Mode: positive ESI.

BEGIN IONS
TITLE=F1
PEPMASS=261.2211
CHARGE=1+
55.0544 20 C4H7+
67.0544 63 C5H7+ (C13H22O lost)
79.0545 72 C6H7+ (C12H22O lost)
81.0702 71 C6H9+ (C12H20O lost)
91.0546 34 C7H7+ (C11H22O lost)
93.0703 100 C7H9+ (C11H20O lost)
95.0859 58 C7H11+ (C11H18O lost)
105.0703 25 C8H9+ (C10H20O lost)
107.0860 59 C8H11+ (C10H18O lost)
109.1017 22 C8H13+ (C10H16O lost)
119.0862 22 C9H11+ (C9H18O lost)
121.1018 54 C9H13+ (C9H16O lost)
135.1176 34
149.1335 26
END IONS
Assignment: The ion is C18H29O+. Retention time: 10.6 min.

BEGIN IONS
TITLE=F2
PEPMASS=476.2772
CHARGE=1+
69.0694 11 C5H9+
79.0537 22 C6H7+
81.0694 69 C6H9+
91.0537 10 C7H7+
93.0694 30 C7H9+
95.0851 60 C7H11+
107.0850 18 C8H11+
109.1007 30 C8H13+
121.1007 26 C9H13+
123.1162 11 C9H15+
133.1009 12 C10H13+
135.1164 17 C10H15+
304.2633 61 C20H34NO+ (C3H9O6P lost)
335.2576 100 C21H35O3+ (C2H8NO4P lost)
END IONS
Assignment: [M+H]+ of LPE 18:3, C23H42NO7P (rule-based lipid annotation). Double-bond position and branching are not determined. Retention time: 10.7 min.

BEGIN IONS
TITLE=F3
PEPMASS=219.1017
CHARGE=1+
55.0541 27 C4H7+ (C9H8O3 lost)
57.0697 51 C4H9+ (C9H6O3 lost)
79.0540 14 C6H7+ (C7H8O3 lost)
91.0540 56 C7H7+ (C6H8O3 lost)
105.0696 100 C8H9+ (C5H6O3 lost)
119.0855 34 C9H11+ (C4H4O3 lost)
121.0646 26 C8H9O+ (C5H6O2 lost)
131.0854 64 C10H11+ (C3H4O3 lost)
144.0568 23 C10H8O+•
145.0647 78 C10H9O+ (C3H6O2 lost)
159.0804 38 C11H11O+ (C2H4O2 lost)
160.0881 24 C11H12O+•
165.0545 33 C9H9O3+ (C4H6 lost)
187.0753 90 C12H11O2+ (CH4O lost)
END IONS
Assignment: The ion is C13H15O3+. Retention time: 10.8 min.

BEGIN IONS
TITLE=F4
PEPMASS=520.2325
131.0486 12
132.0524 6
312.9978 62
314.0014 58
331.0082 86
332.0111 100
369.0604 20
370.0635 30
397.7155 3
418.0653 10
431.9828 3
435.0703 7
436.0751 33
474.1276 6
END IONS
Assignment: Unassigned. Retention time: 10.9 min.

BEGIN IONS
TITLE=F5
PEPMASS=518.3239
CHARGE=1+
86.0960 15 C5H12N+
104.1065 69 C5H14NO+
124.9994 4 C2H6O4P+
184.0732 100 C5H15NO4P+
END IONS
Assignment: LPC 18:3, C26H48NO7P, [M+H]+; lysophosphatidylcholine by its class-specific fragments. The chain is known only by its carbons and double bonds. Retention time: 11.0 min.

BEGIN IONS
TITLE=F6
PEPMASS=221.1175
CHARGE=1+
53.9780 4
57.0697 100 C4H9+ (C9H8O3 lost)
81.0695 6 C6H9+ (C7H8O3 lost)
91.0542 11 C7H7+ (C6H10O3 lost)
119.0487 23 C8H7O+ (C5H10O2 lost)
123.0807 5 C8H11O+ (C5H6O2 lost)
147.0440 78 C9H7O2+ (C4H10O lost)
END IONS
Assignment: The ion is C13H17O3+. Retention time: 11.0 min.

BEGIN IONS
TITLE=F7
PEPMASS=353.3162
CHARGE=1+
69.0698 5 C5H9+
109.1007 11 C8H13+
137.0963 4 C9H13O+
154.1225 100 C9H16NO+ (C12H25NO lost)
171.1492 20 C9H19N2O+ (C12H22O lost)
181.7878 5
202.0431 5
END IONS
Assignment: C21H41N2O2+; most likely C21H40N2O2 as [M+H]+. No structure assigned. Retention time: 11.1 min.

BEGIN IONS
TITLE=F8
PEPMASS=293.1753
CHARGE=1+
57.0696 76 C4H9+
87.0072 6 C3H3O3+
119.0855 3
135.0435 6 C8H7O2+ (C9H18O2 lost)
147.0797 3
163.1114 26 C11H15O+ (C6H10O3 lost)
175.0754 6 C11H11O2+ (C6H14O2 lost)
191.1069 5 C12H15O2+ (C5H10O2 lost)
203.1430 27 C14H19O+ (C3H6O3 lost)
219.1744 100 C15H23O+ (C2H2O3 lost)
END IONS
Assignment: C17H25O4+; most likely C17H24O4 as [M+H]+. No structure assigned. Retention time: 11.2 min.
Ranked candidates for C17H24O4 [M+H]+: 48% 3-(3,5-ditert-butyl-4-hydroxyphenyl)-2-oxopropanoic acid, CC(C)(C)c1cc(CC(=O)C(=O)O)cc(C(C)(C)C)c1O | 52% none of these

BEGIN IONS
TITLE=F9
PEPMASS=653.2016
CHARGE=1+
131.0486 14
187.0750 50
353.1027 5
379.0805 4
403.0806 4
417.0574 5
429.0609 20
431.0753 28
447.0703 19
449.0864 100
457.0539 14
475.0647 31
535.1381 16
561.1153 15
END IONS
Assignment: Unassigned. Retention time: 11.3 min.

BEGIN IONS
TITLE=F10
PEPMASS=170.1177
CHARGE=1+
55.0181 14 C3H3O+ (C6H13NO lost)
55.0544 100 C4H7+ (C5H9NO2 lost)
55.9346 9
57.0701 16
67.0545 13 C5H7+ (C4H9NO2 lost)
79.0545 41 C6H7+ (C3H9NO2 lost)
81.0702 12 C6H9+ (C3H7NO2 lost)
83.0859 20 C6H11+ (C3H5NO2 lost)
86.0603 8 C4H8NO+ (C5H8O lost)
92.0498 9
93.0576 14
93.0703 7 C7H9+ (C2H7NO2 lost)
97.1018 7 C7H13+ (C2H3NO2 lost)
107.0860 10 C8H11+ (CH5NO2 lost)
END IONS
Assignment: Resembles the [M+H-H2O]+ spectrum of Azelaic acid (O=C(O)CCCCCCCC(=O)O, m/z 171.1016); the precursor differs by +HN -O. Ion formula C9H16NO2+. The link is tentative. Retention time: 11.3 min.

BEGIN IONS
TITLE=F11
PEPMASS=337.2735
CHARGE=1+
67.0540 69 C5H7+
69.0696 37 C5H9+
79.0540 16 C6H7+
81.0696 100 C6H9+
83.0853 20 C6H11+
91.0540 10 C7H7+
93.0696 29 C7H9+
95.0853 86 C7H11+
97.1009 15 C7H13+
105.0699 10 C8H9+
107.0853 12 C8H11+
109.1010 45 C8H13+
121.1010 14 C9H13+
123.1168 15 C9H15+
END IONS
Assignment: The ion is C21H37O3+. Retention time: 11.4 min.

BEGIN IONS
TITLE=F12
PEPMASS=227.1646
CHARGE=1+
55.0541 54 C4H7+ (C9H16O3 lost)
57.0697 27 C4H9+ (C9H14O3 lost)
67.0540 8 C5H7+ (C8H16O3 lost)
81.0696 11 C6H9+ (C7H14O3 lost)
83.0489 17 C5H7O+ (C8H16O2 lost)
93.0696 23 C7H9+ (C6H14O3 lost)
95.0853 21 C7H11+ (C6H12O3 lost)
97.0646 11 C6H9O+ (C7H14O2 lost)
107.0853 34 C8H11+ (C5H12O3 lost)
111.0438 100 C6H7O2+ (C7H16O lost)
125.0595 47 C7H9O2+ (C6H14O lost)
135.0803 21
135.1168 17 C10H15+ (C3H8O3 lost)
145.1011 13 C11H13+ (C2H10O3 lost)
END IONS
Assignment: C13H23O3+; most likely C13H22O3 as [M+H]+. No structure assigned. Retention time: 11.4 min.

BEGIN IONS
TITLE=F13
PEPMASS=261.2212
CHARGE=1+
55.0540 22 C4H7+
67.0539 60 C5H7+ (C13H22O lost)
79.0539 67 C6H7+ (C12H22O lost)
81.0695 72 C6H9+ (C12H20O lost)
91.0539 35 C7H7+ (C11H22O lost)
93.0696 100 C7H9+ (C11H20O lost)
95.0852 59 C7H11+ (C11H18O lost)
105.0696 25 C8H9+ (C10H20O lost)
107.0853 63 C8H11+ (C10H18O lost)
109.1009 21 C8H13+ (C10H16O lost)
119.0854 21 C9H11+ (C9H18O lost)
121.1010 57 C9H13+ (C9H16O lost)
135.1167 35 C10H15+ (C8H14O lost)
149.1324 28 C11H17+ (C7H12O lost)
END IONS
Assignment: The ion is C18H29O+. Retention time: 11.6 min.

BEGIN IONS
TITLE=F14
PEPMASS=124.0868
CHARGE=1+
58.9196 6
59.9984 7
80.0494 9 C5H6N+ (CH4N2 lost)
82.0733 8
83.0602 26 C4H7N2+ (C2H3N lost)
96.0444 14
100.0759 9
124.0869 100 precursor
END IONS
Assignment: The ion is C6H10N3+. Retention time: 11.6 min.

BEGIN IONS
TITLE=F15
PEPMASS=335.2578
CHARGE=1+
67.0540 100 C5H7+
69.0697 44 C5H9+
79.0540 28 C6H7+
81.0697 94 C6H9+
83.0853 20 C6H11+
91.0540 19 C7H7+
93.0697 27 C7H9+
95.0490 22 C6H7O+
95.0853 70 C7H11+
107.0854 16 C8H11+
109.0646 20 C7H9O+
109.1010 26 C8H13+
113.0596 38 C6H9O2+
135.0804 19 C9H11O+
END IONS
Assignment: The ion is C21H35O3+. Retention time: 11.6 min.

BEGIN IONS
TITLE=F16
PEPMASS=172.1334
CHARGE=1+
55.0541 22 C4H7+ (C5H11NO2 lost)
57.0334 3
59.0490 4
67.0540 100 C5H7+ (C4H11NO2 lost)
69.0697 4
71.9291 8
81.0697 13 C6H9+ (C3H9NO2 lost)
83.0854 3
89.9397 3
91.0541 4
95.0853 5 C7H11+ (C2H7NO2 lost)
107.9503 6
109.1011 18 C8H13+ (CH5NO2 lost)
END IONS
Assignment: The ion is C9H18NO2+. Retention time: 11.6 min.

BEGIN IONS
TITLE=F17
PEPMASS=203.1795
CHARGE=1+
55.0541 20 C4H7+ (C11H16 lost)
67.0540 29 C5H7+ (C10H16 lost)
69.0696 38 C5H9+ (C10H14 lost)
79.0540 20 C6H7+ (C9H16 lost)
81.0696 65 C6H9+ (C9H14 lost)
91.0540 42 C7H7+ (C8H16 lost)
93.0696 30 C7H9+ (C8H14 lost)
95.0853 42 C7H11+ (C8H12 lost)
105.0696 100 C8H9+ (C7H14 lost)
107.0853 25 C8H11+ (C7H12 lost)
109.1010 25 C8H13+ (C7H10 lost)
119.0854 63 C9H11+ (C6H12 lost)
133.1011 37 C10H13+ (C5H10 lost)
147.1168 61 C11H15+ (C4H8 lost)
END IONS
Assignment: The ion is C15H23+. Retention time: 11.6 min.

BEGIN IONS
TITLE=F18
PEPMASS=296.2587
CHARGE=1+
57.0697 100 C4H9+
67.0540 31 C5H7+
69.0696 8 C5H9+
79.0543 7 C6H7+
81.0696 31 C6H9+
91.0538 8 C7H7+
93.0696 14 C7H9+
95.0853 23 C7H11+
107.0853 10 C8H11+ (C10H23NO2 lost)
109.1009 24 C8H13+ (C10H21NO2 lost)
119.0856 7 C9H11+ (C9H23NO2 lost)
121.1017 10 C9H13+ (C9H21NO2 lost)
135.1171 11 C10H15+ (C8H19NO2 lost)
169.1222 10 C10H17O2+ (C8H17N lost)
END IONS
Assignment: The ion is C18H34NO2+. Retention time: 11.7 min.

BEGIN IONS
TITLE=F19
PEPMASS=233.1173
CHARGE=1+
91.0540 76 C7H7+ (C7H10O3 lost)
105.0696 35 C8H9+ (C6H8O3 lost)
107.0490 52 C7H7O+ (C7H10O2 lost)
119.0489 40 C8H7O+ (C6H10O2 lost)
131.0857 15 C10H11+ (C4H6O3 lost)
133.0646 44 C9H9O+ (C5H8O2 lost)
133.1010 21 C10H13+ (C4H4O3 lost)
143.0855 18 C11H11+ (C3H6O3 lost)
146.0724 28 C10H10O+•
151.0387 23 C8H7O3+ (C6H10 lost)
159.0803 23 C11H11O+ (C3H6O2 lost)
161.0960 100 C11H13O+ (C3H4O2 lost)
187.0755 45 C12H11O2+ (C2H6O lost)
205.0854 13 C12H13O3+ (C2H4 lost)
END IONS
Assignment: The ion is C14H17O3+. Retention time: 11.7 min.

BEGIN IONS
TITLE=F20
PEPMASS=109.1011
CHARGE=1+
53.0384 6 C4H5+ (C4H8 lost)
53.9389 7
55.0541 23 C4H7+ (C4H6 lost)
65.0384 12 C5H5+ (C3H8 lost)
67.0540 100 C5H7+ (C3H6 lost)
69.0698 4
70.9416 45
71.9400 4
79.0540 21 C6H7+ (C2H6 lost)
81.0697 24 C6H9+ (C2H4 lost)
86.0062 6
88.9521 33
109.1011 7 precursor
END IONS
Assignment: The ion is C8H13+. Retention time: 11.7 min.

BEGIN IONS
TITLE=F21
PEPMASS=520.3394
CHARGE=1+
86.0961 14 C5H12N+
104.1066 68 C5H14NO+
124.9996 5 C2H6O4P+
184.0733 100 C5H15NO4P+
END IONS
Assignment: [M+H]+ of LPC 18:2, C26H50NO7P (rule-based lipid annotation). The chain is known only by its carbons and double bonds. Retention time: 11.8 min.

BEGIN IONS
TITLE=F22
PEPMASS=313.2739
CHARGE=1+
67.0540 44 C5H7+
69.0697 33 C5H9+
71.0853 100 C5H11+
79.0540 8 C6H7+
81.0696 60 C6H9+
83.0852 38 C6H11+
85.1009 46 C6H13+
89.0593 10
95.0852 89 C7H11+
97.1009 15 C7H13+
103.0751 9 C5H11O2+
109.1010 30 C8H13+
123.1166 7 C9H15+ (C10H22O3 lost)
227.1327 5
END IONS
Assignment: The ion is C19H37O3+. Likely class: Glycerolipids. Retention time: 11.9 min.

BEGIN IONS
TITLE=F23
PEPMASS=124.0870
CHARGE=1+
55.0543 6 C4H7+ (C2H3N3 lost)
67.0543 7 C5H7+ (CH3N3 lost)
79.0542 13
80.0495 9 C5H6N+ (CH4N2 lost)
81.0698 7
83.0603 25 C4H7N2+ (C2H3N lost)
96.0443 6
124.0869 100 precursor
END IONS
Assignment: The ion is C6H10N3+. Retention time: 12.0 min.

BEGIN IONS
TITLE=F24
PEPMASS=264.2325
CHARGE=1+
55.0541 4
60.0442 100 C2H6NO+
67.0540 4
69.0697 7 C5H9+ (C12H21NO lost)
79.0541 6 C6H7+ (C11H23NO lost)
81.0697 39 C6H9+ (C11H21NO lost)
93.0697 31 C7H9+ (C10H21NO lost)
95.0854 14 C7H11+ (C10H19NO lost)
107.0854 15 C8H11+ (C9H19NO lost)
109.1011 11 C8H13+ (C9H17NO lost)
121.1011 97 C9H13+ (C8H17NO lost)
123.1167 4 C9H15+ (C8H15NO lost)
135.1169 7 C10H15+ (C7H15NO lost)
149.1325 19 C11H17+ (C6H13NO lost)
END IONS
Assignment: The ion is C17H30NO+. Likely class: Prenol lipids. Retention time: 12.1 min.
Ranked candidates for C17H29NO [M+H]+: 16% CC(=O)NC1(C)CCC(C(C)=CC=CC(C)C)CC1 | 6% CC(=O)NC(C)(CCC=C(C)C)C1CC=C(C)CC1 (in silico) | 4% CC(=O)NC12CCCC(C)(CCC3C1CC3(C)C)C2 | 74% none of these

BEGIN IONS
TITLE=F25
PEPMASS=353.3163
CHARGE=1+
67.0542 4
69.0698 4
95.0853 3
109.1011 12 C8H13+
137.0961 4
154.1225 100 C9H16NO+ (C12H25NO lost)
171.1493 20 C9H19N2O+ (C12H22O lost)
END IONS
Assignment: C21H41N2O2+; most likely C21H40N2O2 as [M+H]+. No structure assigned. Retention time: 12.2 min.

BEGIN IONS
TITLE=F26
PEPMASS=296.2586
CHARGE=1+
57.0697 100 C4H9+
67.0540 58 C5H7+
69.0697 22 C5H9+
79.0540 23 C6H7+
81.0696 51 C6H9+
83.0852 17 C6H11+
93.0696 28 C7H9+
95.0853 42 C7H11+
107.0855 22 C8H11+ (C10H23NO2 lost)
109.1009 30 C8H13+ (C10H21NO2 lost)
119.0853 11 C9H11+ (C9H23NO2 lost)
121.1010 22 C9H13+ (C9H21NO2 lost)
135.1168 20 C10H15+ (C8H19NO2 lost)
169.1222 30 C10H17O2+ (C8H17N lost)
END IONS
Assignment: The ion is C18H34NO2+. Retention time: 12.2 min.

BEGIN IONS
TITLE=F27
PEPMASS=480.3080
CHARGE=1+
69.0697 24 C5H9+
81.0696 20 C6H9+
83.0853 26 C6H11+
93.0696 10 C7H9+
95.0853 24 C7H11+
97.1008 13 C7H13+
109.1011 12 C8H13+
121.1011 17 C9H13+
123.1165 6 C9H15+
135.1167 15 C10H15+
149.1324 7 C11H17+
247.2418 6 C18H31+
265.2527 8 C18H33O+
339.2889 100 C21H39O3+ (C2H8NO4P lost)
END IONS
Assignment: LPE 18:1, C23H46NO7P, [M+H]+; lysophosphatidylethanolamine by its class-specific fragments. Double-bond position and branching are not determined. Retention time: 12.4 min.

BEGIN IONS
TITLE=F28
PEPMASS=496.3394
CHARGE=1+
86.0962 14 C5H12N+
89.0595 5
104.1068 71 C5H14NO+
124.9997 4
133.0858 3
184.0732 100 C5H15NO4P+
313.2744 3
END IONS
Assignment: LPC 16:0, C24H50NO7P, [M+H]+; lysophosphatidylcholine by its class-specific fragments. Branching and the place of the chain on the backbone are not determined. Retention time: 12.4 min.

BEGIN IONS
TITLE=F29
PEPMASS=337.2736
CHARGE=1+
67.0540 76 C5H7+
69.0696 40 C5H9+
79.0540 19 C6H7+
81.0696 100 C6H9+
83.0853 24 C6H11+
91.0540 10 C7H7+
93.0697 21 C7H9+
95.0853 89 C7H11+
97.1009 13 C7H13+
107.0853 15 C8H11+
109.1010 39 C8H13+
119.0854 11 C9H11+
121.1011 15 C9H13+
123.1167 14 C9H15+
END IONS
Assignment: The ion is C21H37O3+. Retention time: 12.4 min.

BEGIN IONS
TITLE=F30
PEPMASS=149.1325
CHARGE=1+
55.0541 35 C4H7+ (C7H10 lost)
65.0384 24 C5H5+ (C6H12 lost)
67.0540 16 C5H7+ (C6H10 lost)
69.0696 16 C5H9+ (C6H8 lost)
77.0384 6 C6H5+ (C5H12 lost)
79.0540 49 C6H7+ (C5H10 lost)
81.0696 59 C6H9+ (C5H8 lost)
91.0540 54 C7H7+ (C4H10 lost)
93.0696 100 C7H9+ (C4H8 lost)
95.0489 32
95.0853 7 C7H11+ (C4H6 lost)
105.0697 14 C8H9+ (C3H8 lost)
107.0853 41 C8H11+ (C3H6 lost)
121.1010 11 C9H13+ (C2H4 lost)
END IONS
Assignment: The ion is C11H17+. Retention time: 12.5 min.

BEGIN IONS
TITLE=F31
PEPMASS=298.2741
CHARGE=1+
57.0697 61 C4H9+
67.0540 60 C5H7+
69.0697 72 C5H9+
71.0853 30 C5H11+
81.0697 100 C6H9+
83.0853 49 C6H11+
93.0696 24 C7H9+
95.0853 100 C7H11+
97.1009 34 C7H13+
107.0853 18 C8H11+ (C10H25NO2 lost)
109.1010 54 C8H13+ (C10H23NO2 lost)
119.0855 20 C9H11+ (C9H25NO2 lost)
123.1168 19 C9H15+ (C9H21NO2 lost)
133.1011 21 C10H13+ (C8H23NO2 lost)
END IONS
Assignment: The ion is C18H36NO2+. Retention time: 12.7 min.

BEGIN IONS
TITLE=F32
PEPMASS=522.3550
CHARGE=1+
86.0960 13 C5H12N+
104.1066 66 C5H14NO+
124.9994 4
184.0732 100 C5H15NO4P+
END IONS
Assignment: lysophosphatidylcholine; LPC 18:1; C26H52NO7P; [M+H]+. Double-bond position and branching are not determined. Retention time: 12.7 min.

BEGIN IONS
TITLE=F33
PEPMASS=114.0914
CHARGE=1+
55.0177 12 C3H3O+ (C3H9N lost)
55.0541 37 C4H7+ (C2H5NO lost)
58.0650 17 C3H8N+ (C3H4O lost)
63.9273 20
67.0540 14 C5H7+ (CH5NO lost)
68.0493 11 C4H6N+ (C2H6O lost)
69.0697 58 C5H9+ (CH3NO lost)
72.9369 36
79.0540 82 C6H7+ (H2O + NH3 lost)
90.9475 16
91.0004 16
96.0806 29 C6H10N+ (H2O lost)
104.9538 16
114.0912 100 precursor
END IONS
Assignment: The ion is C6H12NO+. Retention time: 12.9 min.

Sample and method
Source: Piper
Acquired on: Orbitrap ID-X
Preparation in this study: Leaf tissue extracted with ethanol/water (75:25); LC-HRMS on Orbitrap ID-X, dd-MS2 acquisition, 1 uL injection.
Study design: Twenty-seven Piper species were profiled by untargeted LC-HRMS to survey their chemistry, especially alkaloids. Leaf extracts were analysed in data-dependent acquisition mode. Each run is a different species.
Method: LC-HRMS Orbitrap ID-X, dd-MS2, 1 uL injection
Material: leaf
Extract: ethanol/water 75:25
Title: Piper Plants LC-HRMS Screening
